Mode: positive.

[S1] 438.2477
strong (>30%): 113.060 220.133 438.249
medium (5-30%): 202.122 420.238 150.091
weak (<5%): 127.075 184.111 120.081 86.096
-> Fragments: 220.133 C13H18NO2+, 202.122 C13H16NO+, 113.060 C6H9O2+. Tentative composition C23H36NO7+. Eluted at 185 s.
Ranked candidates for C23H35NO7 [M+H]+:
- CCCC(=O)NCC(OC(=O)CCC(C)OC1OC(C)C(O)CC1O)c1ccccc1, p=0.20
- C=C(C)C(=O)OCCOCCOCCOCCOC(=O)c1ccc(NCCCC)cc1, p=0.07
- Punctaporonin J, C=C1CC(OC(C)=O)C2(O)C(CC2(C)C)C(CO)=CC(O)C1NC(=O)C=C(C)CCO, p=0.04
- not listed, p=0.69

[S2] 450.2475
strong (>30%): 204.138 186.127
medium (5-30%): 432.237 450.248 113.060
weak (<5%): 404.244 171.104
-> Peaks explained: 432.237 C24H34NO6+, 204.138 C13H18NO+, 186.127 C13H16N+, 113.060 C6H9O2+. Ion formula C24H36NO7+; adduct and structure open. Eluted at 239 s.

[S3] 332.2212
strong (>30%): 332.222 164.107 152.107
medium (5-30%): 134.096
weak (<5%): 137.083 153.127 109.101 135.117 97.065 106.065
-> Peaks explained: 164.107 C10H14NO+, 152.107 C9H14NO+, 134.096 C9H12N+. Ion formula C20H30NO3+; adduct and structure open. Eluted at 201 s.

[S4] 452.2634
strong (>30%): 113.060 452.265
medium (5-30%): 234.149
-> Main product ions: 234.149 C14H20NO2+, 113.060 C6H9O2+. Tentative composition C24H38NO7+. Eluted at 187 s.
Ranked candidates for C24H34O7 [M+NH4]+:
- C=C(C)C(=O)OCCOCCOC(COCC)CC(=C)C(=O)OCCc1ccccc1, p=0.12
- not listed, p=0.88

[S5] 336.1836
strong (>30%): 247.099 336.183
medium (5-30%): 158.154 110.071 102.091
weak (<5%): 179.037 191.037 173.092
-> Main product ions: 247.099 C14H16ClN2+, 158.154 C9H20NO+. Putatively Hydroxychloroquine (C18H26ClN3O, [M+H]+): c1cc(Cl)cc2nccc(NC(C)CCCN(CC)CCO)c12. Class: Quinolines and derivatives. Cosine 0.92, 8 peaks. Eluted at 98 s.

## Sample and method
Organism or sample type: Homo sapiens
Mass spectrometer: Q Exactive
Run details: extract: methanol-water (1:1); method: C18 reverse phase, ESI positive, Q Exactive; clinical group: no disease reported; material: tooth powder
Project: phase2 1000 teeth
Tags: Teeth, Stains
